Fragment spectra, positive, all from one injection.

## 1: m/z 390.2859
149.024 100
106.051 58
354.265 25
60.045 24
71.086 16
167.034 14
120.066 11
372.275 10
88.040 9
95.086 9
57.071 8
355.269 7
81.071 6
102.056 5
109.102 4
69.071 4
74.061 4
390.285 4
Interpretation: Main product ions: 354.265 C20H36NO4+, 149.024 C8H5O3+, 106.051 C3H8NO3+. C20H40NO6+; most likely C20H39NO6 as [M+H]+. No structure assigned. Elutes at 990 s.

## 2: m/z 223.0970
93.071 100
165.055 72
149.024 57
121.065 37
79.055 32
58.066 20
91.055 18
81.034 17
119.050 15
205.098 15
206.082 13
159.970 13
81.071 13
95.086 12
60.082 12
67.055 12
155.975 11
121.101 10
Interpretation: Peaks explained: 165.055 C9H9O3+, 149.024 C8H5O3+, 93.071 C7H9+. C12H15O4+; most likely C12H14O4 as [M+H]+. No structure assigned. Elutes at 995 s.
Candidates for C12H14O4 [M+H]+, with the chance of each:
  bis(prop-2-enyl) (2E,4E)-hexa-2,4-dienedioate, C=CCOC(=O)C=CC=CC(=O)OCC=C (0.14)
  C=C(C)C(=O)OC1C2CC3C(=O)OC1C3C2 (0.03)
  other (0.83)

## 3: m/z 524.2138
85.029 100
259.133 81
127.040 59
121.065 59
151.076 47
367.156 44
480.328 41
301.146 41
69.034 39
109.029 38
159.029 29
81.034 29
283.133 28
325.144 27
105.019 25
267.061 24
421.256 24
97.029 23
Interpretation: Peaks explained: 367.156 C22H23O5+, 259.133 C16H19O3+, 151.076 C9H11O2+, 127.040 C6H7O3+, 121.065 C8H9O+, 85.029 C4H5O2+. C25H34NO11+; most likely C25H30O11 as [M+NH4]+. No structure assigned. Elutes at 995 s.

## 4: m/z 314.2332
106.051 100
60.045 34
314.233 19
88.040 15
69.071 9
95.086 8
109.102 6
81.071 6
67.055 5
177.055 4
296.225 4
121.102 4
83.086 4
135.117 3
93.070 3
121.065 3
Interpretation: Fragment formulas: 106.051 C3H8NO3+, 88.040 C3H6NO2+, 69.071 C5H9+, 60.045 C2H6NO+. The ion is C17H32NO4+. Elutes at 998 s.

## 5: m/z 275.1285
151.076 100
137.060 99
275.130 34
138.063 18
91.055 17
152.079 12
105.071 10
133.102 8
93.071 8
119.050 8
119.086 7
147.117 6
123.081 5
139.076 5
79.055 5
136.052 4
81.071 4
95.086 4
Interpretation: Marker ions: 91.055 benzyl/tropylium. Level 3: C16H18O4 | [M+H]+ | COc1cc(O)cc(CCc2ccc(O)c(OC)c2)c1 or isomer. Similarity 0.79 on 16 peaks. Elutes at 999 s.

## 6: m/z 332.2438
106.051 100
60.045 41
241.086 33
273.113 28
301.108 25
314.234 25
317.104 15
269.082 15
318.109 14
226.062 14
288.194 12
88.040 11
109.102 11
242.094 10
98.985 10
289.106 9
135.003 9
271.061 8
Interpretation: Fragment formulas: 314.234 C17H32NO4+, 109.102 C8H13+, 106.051 C3H8NO3+, 88.040 C3H6NO2+, 60.045 C2H6NO+. C17H34NO5+; most likely C17H33NO5 as [M+H]+. No structure assigned. Elutes at 999 s.

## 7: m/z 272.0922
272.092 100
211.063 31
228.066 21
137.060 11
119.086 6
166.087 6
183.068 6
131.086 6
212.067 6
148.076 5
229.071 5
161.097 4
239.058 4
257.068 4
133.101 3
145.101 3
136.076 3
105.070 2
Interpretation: Fragments: 228.066 C13H10NO3+, 137.060 C8H9O2+, 119.086 C9H11+. C15H14NO4+; most likely C15H13NO4 as [M+H]+. No structure assigned. Elutes at 1001 s.

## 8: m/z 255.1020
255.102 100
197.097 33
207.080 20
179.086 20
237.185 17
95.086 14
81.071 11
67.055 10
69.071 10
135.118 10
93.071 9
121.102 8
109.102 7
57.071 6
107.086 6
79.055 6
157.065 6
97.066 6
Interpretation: Peaks explained: 197.097 C14H13O+, 179.086 C14H11+, 93.071 C7H9+, 81.071 C6H9+, 69.071 C5H9+, 67.055 C5H7+. The ion is C16H15O3+. Elutes at 1002 s.

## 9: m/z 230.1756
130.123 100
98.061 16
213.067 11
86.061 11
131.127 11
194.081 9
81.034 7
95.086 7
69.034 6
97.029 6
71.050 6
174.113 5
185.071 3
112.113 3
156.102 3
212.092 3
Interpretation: Main product ions: 174.113 C8H16NO3+, 156.102 C8H14NO2+, 130.123 C7H16NO+, 112.113 C7H14N+, 95.086 C7H11+, 71.050 C4H7O+. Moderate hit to Icaridin, CCC(C)OC(=O)N1CCCCC1CCO; C12H23NO3 as [M+H]+. The formula is firmer than the structure. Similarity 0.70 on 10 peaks. Elutes at 1002 s.

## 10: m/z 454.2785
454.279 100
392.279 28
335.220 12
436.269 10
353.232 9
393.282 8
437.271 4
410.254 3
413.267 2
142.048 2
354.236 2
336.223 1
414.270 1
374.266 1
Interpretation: Assigned ions: 436.269 C22H39NNaO6+, 392.279 C21H39NNaO4+. C22H41NNaO7+; most likely C22H41NO7 as [M+Na]+. No structure assigned. Elutes at 1005 s.

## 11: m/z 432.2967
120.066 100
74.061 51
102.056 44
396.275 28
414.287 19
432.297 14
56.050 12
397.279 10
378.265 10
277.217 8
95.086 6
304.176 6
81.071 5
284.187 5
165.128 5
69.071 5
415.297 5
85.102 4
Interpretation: Main product ions: 414.287 C22H40NO6+, 378.265 C22H36NO4+, 120.066 C4H10NO3+, 102.056 C4H8NO2+, 74.061 C3H8NO+, 56.050 C3H6N+. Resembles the [M+H]+ spectrum of 3-hydroxyhexadecanoyl homoserine (CCCCCCCCCCCCCC(O)CC(=O)NC(CCO)C(=O)O, m/z 374.2901); the precursor differs by +C2H2O2. 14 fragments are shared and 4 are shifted. Formula C22H41NO7, [M+H]+. The link is tentative. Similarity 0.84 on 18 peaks. Elutes at 1007 s.

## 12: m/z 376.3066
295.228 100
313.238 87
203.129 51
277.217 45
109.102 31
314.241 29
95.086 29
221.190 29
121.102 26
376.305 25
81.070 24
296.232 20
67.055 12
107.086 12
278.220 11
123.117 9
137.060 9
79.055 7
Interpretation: Peaks explained: 313.238 C18H33O4+, 295.228 C18H31O3+, 203.129 C10H19O4+, 109.102 C8H13+. C20H42NO5+; most likely C20H38O5 as [M+NH4]+. No structure assigned. Elutes at 1007 s.
Candidates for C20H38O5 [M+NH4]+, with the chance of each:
  10-(10-hydroxydecoxy)-10-oxodecanoic acid, O=C(O)CCCCCCCCC(=O)OCCCCCCCCCCO (0.31)
  14-(6-hydroxyhexoxy)-14-oxotetradecanoic acid, O=C(O)CCCCCCCCCCCCC(=O)OCCCCCCO (0.03)
  other (0.66)

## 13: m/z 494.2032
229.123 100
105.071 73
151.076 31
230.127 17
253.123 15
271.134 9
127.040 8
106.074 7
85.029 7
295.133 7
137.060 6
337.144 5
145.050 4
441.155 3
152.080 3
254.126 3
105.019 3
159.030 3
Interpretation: Peaks explained: 271.134 C17H19O3+, 253.123 C17H17O2+, 229.123 C15H17O2+, 151.076 C9H11O2+, 127.040 C6H7O3+, 105.071 C8H9+. C24H32NO10+; most likely C24H28O10 as [M+NH4]+. No structure assigned. Elutes at 1007 s.

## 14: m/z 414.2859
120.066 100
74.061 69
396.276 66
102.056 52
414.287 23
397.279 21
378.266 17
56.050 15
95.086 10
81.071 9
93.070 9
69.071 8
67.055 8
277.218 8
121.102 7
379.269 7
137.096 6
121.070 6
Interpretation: Fragments: 120.066 C4H10NO3+, 74.061 C3H8NO+. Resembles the [M+H]+ spectrum of FA 16:1 amide of homoserine (m/z 356.2795); the precursor differs by +C2H2O2. 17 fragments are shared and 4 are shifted. Formula C22H39NO6, [M+H]+. The formula is firmer than the structure. May be an in-source fragment of scan 11. Elutes at 1010 s.

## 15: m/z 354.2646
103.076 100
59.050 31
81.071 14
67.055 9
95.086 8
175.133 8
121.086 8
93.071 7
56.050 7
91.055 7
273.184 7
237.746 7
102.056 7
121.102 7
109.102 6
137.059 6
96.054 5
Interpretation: Fragments: 103.076 C5H11O2+, 81.071 C6H9+, 67.055 C5H7+, 59.050 C3H7O+. The ion is C20H36NO4+. Elutes at 1011 s.

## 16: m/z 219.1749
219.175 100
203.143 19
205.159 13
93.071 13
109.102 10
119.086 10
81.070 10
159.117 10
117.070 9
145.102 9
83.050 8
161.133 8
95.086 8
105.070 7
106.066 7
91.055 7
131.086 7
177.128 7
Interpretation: Assigned ions: 205.159 C14H21O+, 203.143 C14H19O+, 119.086 C9H11+, 109.102 C8H13+, 93.071 C7H9+, 81.070 C6H9+. The ion is C15H23O+. Elutes at 1012 s.

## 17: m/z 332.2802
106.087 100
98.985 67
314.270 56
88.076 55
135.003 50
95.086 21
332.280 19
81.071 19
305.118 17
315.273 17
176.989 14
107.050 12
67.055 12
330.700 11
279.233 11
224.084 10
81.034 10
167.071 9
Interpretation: Fragments: 314.270 C18H36NO3+, 106.087 C4H12NO2+, 95.086 C7H11+, 88.076 C4H10NO+. The ion is C18H38NO4+. Elutes at 1015 s.

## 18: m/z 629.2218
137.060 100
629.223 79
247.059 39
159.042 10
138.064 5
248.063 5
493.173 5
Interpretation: Fragment formulas: 493.173 C24H29O11+, 247.059 C11H12NaO5+, 159.042 C8H8NaO2+, 137.060 C8H9O2+. C30H38NaO13+; most likely C30H38O13 as [M+Na]+. No structure assigned. Elutes at 1015 s.

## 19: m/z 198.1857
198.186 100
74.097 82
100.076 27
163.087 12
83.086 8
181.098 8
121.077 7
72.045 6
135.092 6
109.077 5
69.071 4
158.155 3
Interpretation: The ion is C12H24NO+. Elutes at 1017 s.

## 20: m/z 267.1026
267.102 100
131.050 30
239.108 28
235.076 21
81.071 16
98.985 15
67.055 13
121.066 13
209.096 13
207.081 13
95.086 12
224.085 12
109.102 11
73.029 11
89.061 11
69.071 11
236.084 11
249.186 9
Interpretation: Fragments: 239.108 C16H15O2+, 235.076 C16H11O2+, 131.050 C9H7O+, 81.071 C6H9+. The ion is C17H15O3+. Elutes at 1017 s.

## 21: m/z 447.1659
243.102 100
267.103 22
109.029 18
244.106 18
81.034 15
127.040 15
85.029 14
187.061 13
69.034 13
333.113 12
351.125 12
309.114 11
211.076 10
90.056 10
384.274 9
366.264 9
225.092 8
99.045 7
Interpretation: C23H27O9+; most likely C23H26O9 as [M+H]+. No structure assigned. Elutes at 1018 s.

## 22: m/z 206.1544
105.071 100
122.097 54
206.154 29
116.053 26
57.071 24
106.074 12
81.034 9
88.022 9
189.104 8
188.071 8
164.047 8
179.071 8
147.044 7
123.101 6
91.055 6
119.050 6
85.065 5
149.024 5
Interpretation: Peaks explained: 122.097 C8H12N+, 119.050 C8H7O+, 105.071 C8H9+, 91.055 C7H7+, 81.034 C5H5O+, 57.071 C4H9+. C13H20NO+; most likely C13H19NO as [M+H]+. No structure assigned. Elutes at 1019 s.

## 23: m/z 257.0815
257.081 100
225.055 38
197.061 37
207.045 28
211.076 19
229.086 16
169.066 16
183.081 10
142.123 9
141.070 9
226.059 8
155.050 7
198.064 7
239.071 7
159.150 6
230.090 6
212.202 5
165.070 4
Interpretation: Main product ions: 225.055 C14H9O3+, 211.076 C14H11O2+, 197.061 C13H9O2+, 183.081 C13H11O+, 169.066 C12H9O+, 141.070 C11H9+. C15H13O4+; most likely C15H12O4 as [M+H]+. No structure assigned. Elutes at 1019 s.

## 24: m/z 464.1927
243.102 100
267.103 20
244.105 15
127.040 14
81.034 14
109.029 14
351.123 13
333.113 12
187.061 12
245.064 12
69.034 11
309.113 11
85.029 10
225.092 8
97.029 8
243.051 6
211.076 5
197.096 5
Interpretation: Peaks explained: 267.103 C17H15O3+, 243.102 C15H15O3+. C23H30NO9+; most likely C23H26O9 as [M+NH4]+. No structure assigned. Elutes at 1023 s.

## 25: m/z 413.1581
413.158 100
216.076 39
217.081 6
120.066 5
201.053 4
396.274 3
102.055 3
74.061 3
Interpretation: C21H26NaO7+; most likely C21H26O7 as [M+Na]+. No structure assigned. Elutes at 1023 s.
Candidates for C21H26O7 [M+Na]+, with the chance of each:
  C=CCc1cc(OC)c(OC(CO)C(O)c2ccc(O)c(OC)c2)c(OC)c1 (in silico) (0.07)
  C=CCc1cc(OC)c(OC(C)C(O)c2cc(O)c(O)c(OC)c2)c(OC)c1 (in silico) (0.06)
  other (0.87)

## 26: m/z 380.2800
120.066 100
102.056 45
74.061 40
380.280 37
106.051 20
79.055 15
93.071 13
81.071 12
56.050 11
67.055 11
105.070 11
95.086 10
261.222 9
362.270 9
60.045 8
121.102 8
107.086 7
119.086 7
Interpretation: Peaks explained: 120.066 C4H10NO3+, 102.056 C4H8NO2+, 74.061 C3H8NO+. C22H38NO4+; most likely C22H37NO4 as [M+H]+. No structure assigned. Elutes at 1023 s.

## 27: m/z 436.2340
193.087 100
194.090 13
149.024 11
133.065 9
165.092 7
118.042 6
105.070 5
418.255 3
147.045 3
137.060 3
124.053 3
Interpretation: Assigned ions: 193.087 C11H13O3+, 149.024 C8H5O3+, 133.065 C9H9O+. C23H34NO7+; most likely C23H30O7 as [M+NH4]+. No structure assigned. Elutes at 1024 s.
Candidates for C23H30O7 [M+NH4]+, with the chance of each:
  C=CCc1cc(OC)c(OC(C)C(O)c2cc(OC)c(OC)c(OC)c2)c(OC)c1 (0.25)
  C=CCc1cc(OC)c(OC(C)C(OC)c2cc(OC)c(O)c(OC)c2)c(OC)c1 (in silico) (0.09)
  other (0.66)

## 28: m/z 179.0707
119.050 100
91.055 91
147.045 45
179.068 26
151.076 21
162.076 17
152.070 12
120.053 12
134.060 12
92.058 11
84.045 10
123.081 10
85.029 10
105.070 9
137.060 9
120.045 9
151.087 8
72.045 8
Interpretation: Peaks explained: 119.050 C8H7O+, 91.055 C7H7+. The ion is C10H11O3+. Elutes at 1025 s.

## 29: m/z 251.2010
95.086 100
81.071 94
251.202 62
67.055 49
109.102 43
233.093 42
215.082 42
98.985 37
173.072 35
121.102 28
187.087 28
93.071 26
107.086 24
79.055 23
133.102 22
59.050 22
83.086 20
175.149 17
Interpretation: The ion is C16H27O2+. Elutes at 1026 s.

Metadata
Sample origin: Cyrtopodium glutiniferum
MS platform: Q Exactive Plus
Preparation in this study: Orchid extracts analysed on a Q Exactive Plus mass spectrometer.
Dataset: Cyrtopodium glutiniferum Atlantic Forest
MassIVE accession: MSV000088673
